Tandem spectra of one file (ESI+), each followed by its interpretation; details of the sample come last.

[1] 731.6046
- Main peaks, over 25%: 184.0735 [C5H15NO4P+], 731.6024 [precursor]
- Other peaks, up to 25%: 125.0004 [C2H6O4P+], 184.9628, 713.5930 [C41H82N2O5P+ (loss of H2O)], 729.2696
Identity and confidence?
sphingomyelin; SM 36:1;O2; C41H83N2O6P; [M+H]+. Retention 392 s.

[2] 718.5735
- Main peaks, over 25%: 184.0733 [C5H15NO4P+], 577.5185 [C37H69O4+], 718.5705 [precursor]
What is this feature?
ether phosphatidylcholine; PC O-32:1; C40H80NO7P; [M+H]+. Retention 399 s.

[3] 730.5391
- Main peaks, over 25%: 589.5188 [C38H69O4+], 712.5975, 730.5386 [precursor]
- Other peaks, up to 25%: 264.2679 [C18H34N+], 265.2703, 549.5430, 550.5451
Identity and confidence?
Fragments are those of a phosphatidylethanolamine. Mass fits PE 35:2, C40H76NO8P, as [M+H]+. Retention 399 s.

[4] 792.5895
- Main peaks, over 25%: 792.5867 [precursor]
- Other peaks, up to 25%: 184.0732 [C5H15NO4P+], 607.5536, 651.5325, 734.5699, 790.0495
Identity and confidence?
Lipid: PC O-38:6 (C46H82NO7P, [M+H]+). Retention 400 s.

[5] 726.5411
- Main peaks, over 25%: 339.2893 [C21H39O3+], 388.2604 [C20H39NO4P+], 726.5402 [precursor]
- Other peaks, up to 25%: 337.2735 [C21H37O3+], 390.2759 [C20H41NO4P+], 462.2961 [C23H45NO6P+], 585.5218 [C39H69O3+], 708.5306 [C41H75NO6P+ (loss of H2O)]
What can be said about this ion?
C41H77NO7P+; most likely C41H76NO7P as [M+H]+. No structure assigned. Likely class: Glycerophospholipids. Retention 402 s.

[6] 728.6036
- Main peaks, over 25%: 264.2682 [C18H34N+], 548.5386 [C36H70NO2+], 710.5904 [C42H80NO7+ (loss of H2O)], 728.5991 [precursor]
- Other peaks, up to 25%: 252.2681 [C17H34N+], 282.2790 [C18H36NO+], 530.5283 [C36H68NO+], 566.5496 [C36H72NO3+]
Identity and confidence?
hexosylceramide; HexCer 18:1;O2/18:0; C42H81NO8; [M+H]+. Retention 404 s.

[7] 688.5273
- Main peaks, over 25%: 688.5245 [precursor]
- Other peaks, up to 25%: 121.1031, 280.3015 [C19H38N+], 292.3007 [C20H38N+], 299.2545, 305.2823, 311.2578 [C19H35O3+], 313.2742 [C19H37O3+], 325.2738 [C20H37O3+], 339.2851, 364.2620, 376.2635, 378.2758 [C19H41NO4P+], 390.2768 [C20H41NO4P+], 547.5043, 670.5219, 686.3262
Annotation?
C38H75NO7P+; most likely C38H74NO7P as [M+H]+. No structure assigned. Likely class: Glycerophospholipids. Retention 415 s.

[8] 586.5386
- Main peaks, over 25%: 313.2733 [C19H37O3+], 551.5013 [C35H67O4+ (loss of H2O + NH3)]
- Other peaks, up to 25%: 586.5397 [precursor]
Which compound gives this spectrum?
Fragments are those of a diacylglycerol. Mass fits DG 16:0_16:0, C35H68O5, as [M+NH4]+. Retention 420 s.

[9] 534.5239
- Main peaks, over 25%: 264.2687 [C18H34N+], 534.5220 [precursor]
- Other peaks, up to 25%: 252.2664, 282.2799 [C18H36NO+], 516.5127 [C35H66NO+ (loss of H2O)]
What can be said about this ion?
Composition C35H68NO2+; not identified further. Likely class: Sphingolipids. Retention 422 s.

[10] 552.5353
- Main peaks, over 25%: 264.2687 [C18H34N+], 534.5224 [C35H68NO2+ (loss of H2O)]
- Other peaks, up to 25%: 252.2678 [C17H34N+], 282.2790 [C18H36NO+], 516.5104, 552.5328 [precursor]
Identity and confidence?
[M+H]+ of Cer 18:1;O2/17:0, C35H69NO3 (rule-based lipid annotation). Retention 422 s.

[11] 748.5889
- Main peaks, over 25%: 184.0732, 748.5831
- Other peaks, up to 25%: 285.2420 [C17H33O3+], 313.2737 [C19H37O3+], 341.3050 [C21H41O3+], 551.5022 [C35H67O4+], 569.5130 [C35H69O5+], 607.5528
Which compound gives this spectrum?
Head-group and chain ions give monogalactosyldiacylglycerol: MGDG 16:0_16:0, C41H78O10, [M+NH4]+. Retention 423 s.

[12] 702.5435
- Main peaks, over 25%: 313.2745 [C19H37O3+], 339.2900 [C21H39O3+], 364.2620, 390.2778 [C20H41NO4P+], 561.5239 [C37H69O3+], 702.5421 [precursor]
- Other peaks, up to 25%: 266.2853 [C18H36N+], 279.2690 [C19H35O+], 311.2586 [C19H35O3+], 392.2921 [C20H43NO4P+], 462.2982 [C23H45NO6P+], 684.5325 [C39H75NO6P+ (loss of H2O)]
Which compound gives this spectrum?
C39H77NO7P+; most likely C39H76NO7P as [M+H]+. No structure assigned. Likely class: Glycerophospholipids. Retention 424 s.

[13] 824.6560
- Main peaks, over 25%: 626.5851, 644.5952, 662.6071 [C42H80NO4+], 806.6478 [C48H88NO8+ (loss of H2O)]
- Other peaks, up to 25%: 184.0737 [C9H12O4+•], 264.2684 [C18H34N+], 628.5992, 789.6358, 807.6439
Identity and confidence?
C48H90NO9+; most likely C48H89NO9 as [M+H]+. No structure assigned. Likely class: Sphingolipids. Retention 427 s.

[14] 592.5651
- Main peaks, over 25%: 264.2683 [C18H34N+], 574.5514, 592.5627 [precursor]
- Other peaks, up to 25%: 252.2688 [C17H34N+], 282.2805 [C18H36NO+], 328.3227 [C20H42NO2+], 562.5533 [C37H72NO2+ (loss of CH2O)]
Which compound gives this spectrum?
[M+H]+ of Cer 18:1;O2/20:1, C38H73NO3 (rule-based lipid annotation). Double-bond positions are not determined. Retention 427 s.

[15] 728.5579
- Main peaks, over 25%: 339.2882 [C21H39O3+], 390.2754 [C20H41NO4P+], 587.5378 [C39H71O3+], 728.5556 [precursor]
- Other peaks, up to 25%: 265.2523 [C18H33O+], 292.2992 [C20H38N+], 305.2829 [C21H37O+], 462.2976 [C23H45NO6P+], 710.5464 [C41H77NO6P+ (loss of H2O)]
Best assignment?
C41H79NO7P+; most likely C41H78NO7P as [M+H]+. No structure assigned. Likely class: Glycerophospholipids. Retention 428 s.

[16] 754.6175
- Main peaks, over 25%: 574.5541 [C38H72NO2+], 754.6146 [precursor]
- Other peaks, up to 25%: 252.2683 [C17H34N+], 264.2685 [C18H34N+], 282.2797 [C18H36NO+], 328.3210 [C20H42NO2+], 390.3086, 562.5529 [C37H72NO2+], 576.5698 [C38H74NO2+], 592.5649 [C38H74NO3+], 613.5494
Annotation?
Head-group and chain ions give hexosylceramide: HexCer 18:1;O2/20:1, C44H83NO8, [M+H]+. Double-bond positions are not determined. Retention 428 s.

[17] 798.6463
- Main peaks, over 25%: 600.5688, 618.5797 [C40H76NO3+], 780.6331 [C46H86NO8+ (loss of H2O)], 798.6411 [precursor]
- Other peaks, up to 25%: 262.2519 [C18H32N+], 264.2671, 588.5703 [C39H74NO2+], 602.5858 [C40H76NO2+], 636.5913 [C40H78NO4+]
What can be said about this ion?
C46H88NO9+; most likely C46H87NO9 as [M+H]+. No structure assigned. Likely class: Sphingolipids. Retention 433 s.

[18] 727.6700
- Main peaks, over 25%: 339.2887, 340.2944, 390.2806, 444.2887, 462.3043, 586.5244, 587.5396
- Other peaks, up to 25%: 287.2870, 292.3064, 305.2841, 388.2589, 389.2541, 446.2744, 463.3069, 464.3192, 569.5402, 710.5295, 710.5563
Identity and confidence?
Not annotated. Retention 435 s.

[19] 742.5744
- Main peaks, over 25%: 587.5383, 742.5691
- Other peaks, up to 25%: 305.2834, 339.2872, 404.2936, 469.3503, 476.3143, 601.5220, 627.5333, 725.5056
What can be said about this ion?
No confident match or formula. Retention 440 s.

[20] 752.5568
- Main peaks, over 25%: 361.2742 [C23H37O3+], 392.2921 [C20H43NO4P+], 752.5574 [precursor]
- Other peaks, up to 25%: 203.1791 [C15H23+], 294.3148 [C20H40N+], 307.3001 [C21H39O+], 484.2801 [C25H43NO6P+], 611.5367 [C41H71O3+], 734.5476 [C43H77NO6P+ (loss of H2O)]
What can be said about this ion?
Lipid PE O-38:5 (C43H78NO7P, [M+H]+); chains and positions are not fixed. Retention 441 s.

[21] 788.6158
- Main peaks, over 25%: 184.0726 [C5H15NO4P+], 788.6113 [precursor]
- Other peaks, up to 25%: 86.0979, 124.9998 [C2H6O4P+], 184.8573, 184.9625, 185.0654, 185.1679, 524.3688 [C26H55NO7P+], 786.0986
Best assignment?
[M+H]+ of PC 36:1, C44H86NO8P (rule-based lipid annotation). Retention 442 s.

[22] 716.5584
- Main peaks, over 25%: 339.2898 [C21H39O3+], 378.2765 [C19H41NO4P+], 716.5575 [precursor]
- Other peaks, up to 25%: 280.2995 [C19H38N+], 293.2853 [C20H37O+], 325.2755 [C20H37O3+], 462.2972 [C23H45NO6P+], 575.5393 [C38H71O3+]
What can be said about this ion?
C40H79NO7P+; most likely C40H78NO7P as [M+H]+. No structure assigned. Likely class: Glycerophospholipids. Retention 442 s.

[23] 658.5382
- Main peaks, over 25%: 313.2730 [C19H37O3+], 658.5390 [precursor]
- Other peaks, up to 25%: 293.2270 [C22H29+], 311.2370 [C22H31O+], 385.2712, 623.4996, 641.5081
What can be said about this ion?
Level 3: DG 16:0_22:6 | C41H68O5 | [M+NH4]+. Retention 445 s.

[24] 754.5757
- Main peaks, over 25%: 754.5720 [precursor]
- Other peaks, up to 25%: 337.2738 [C21H37O3+], 339.2893 [C21H39O3+], 362.2725, 363.2881 [C23H39O3+], 364.2608 [C18H39NO4P+], 365.3058 [C23H41O3+], 367.3189 [C23H43O3+], 388.2588, 390.2752 [C20H41NO4P+], 391.3201 [C25H43O3+], 392.2908 [C20H43NO4P+], 416.2931 [C22H43NO4P+], 462.2969 [C23H45NO6P+], 605.5485 [C39H73O4+], 613.5505, 736.5697
Which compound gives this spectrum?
Lipid PE O-38:4 (C43H80NO7P, [M+H]+); chains and positions are not fixed. Retention 445 s.

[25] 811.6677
- Main peaks, over 25%: 184.0732 [C5H15NO4P+], 811.6638 [precursor]
- Other peaks, up to 25%: 264.2672 [C18H34N+], 265.2721, 613.6009, 629.6035, 630.6053, 631.6102, 793.6619 [C47H90N2O5P+ (loss of H2O)], 809.0674
Best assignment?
Fragments are those of a sphingomyelin. Mass fits SM 42:3;O2, C47H91N2O6P, as [M+H]+. Retention 446 s.

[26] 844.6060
- Main peaks, over 25%: 659.5957 [C43H79O4+]
- Other peaks, up to 25%: 184.0723, 646.6118 [C42H80NO3+], 647.6179, 664.6147, 665.6248, 682.6290 [C42H85NO3P+], 784.5168, 827.6827
Best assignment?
[M+H]+ of PS 40:2, C46H86NO10P (rule-based lipid annotation). Retention 447 s.

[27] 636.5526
- Main peaks, over 25%: 337.2736 [C21H37O3+], 339.2881 [C21H39O3+], 601.5165 [C39H69O4+ (loss of H2O + NH3)], 619.5256, 636.5529 [precursor]
Annotation?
Lipid: DG 18:1_18:2 (C39H70O5, [M+NH4]+). Retention 453 s.

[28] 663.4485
- Main peaks, over 25%: 495.2685 [C30H40O4P+], 551.3258 [C34H48O4P+], 607.3882 [C38H56O4P+ (loss of C4H8)], 663.4523 [precursor]
- Other peaks, up to 25%: 383.1385, 439.2028 [C26H32O4P+], 646.5389
What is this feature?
[M+H]+ of Tris(2,4-di-tert-butylphenyl)phosphate (C42H63O4P); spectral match. c1cc(C(C)(C)C)cc(C(C)(C)C)c1OP(=O)(Oc1ccc(C(C)(C)C)cc1C(C)(C)C)Oc1ccc(C(C)(C)C)cc1C(C)(C)C. Compound class: Organic acids and derivatives > Organic phosphoric acids and derivatives. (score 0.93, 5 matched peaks). Retention 453 s.

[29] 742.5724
- Main peaks, over 25%: 339.2896 [C21H39O3+], 742.5737 [precursor]
- Other peaks, up to 25%: 337.2759 [C21H37O3+], 341.3016, 353.3058 [C22H41O3+], 365.3102, 390.2786, 404.2926 [C21H43NO4P+], 462.2984 [C23H45NO6P+], 476.3131 [C24H47NO6P+], 601.5543 [C40H73O3+], 627.5385 [C41H71O4+], 724.5601
What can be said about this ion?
C42H81NO7P+; most likely C42H80NO7P as [M+H]+. No structure assigned. Likely class: Glycerophospholipids. Retention 453 s.

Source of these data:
Sample origin: Mus musculus
Study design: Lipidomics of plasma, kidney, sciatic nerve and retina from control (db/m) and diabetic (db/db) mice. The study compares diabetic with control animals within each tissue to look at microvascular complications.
Health: diabetic
Genotype: db/db
Enos background: +/+
Material: sciatic nerve
Data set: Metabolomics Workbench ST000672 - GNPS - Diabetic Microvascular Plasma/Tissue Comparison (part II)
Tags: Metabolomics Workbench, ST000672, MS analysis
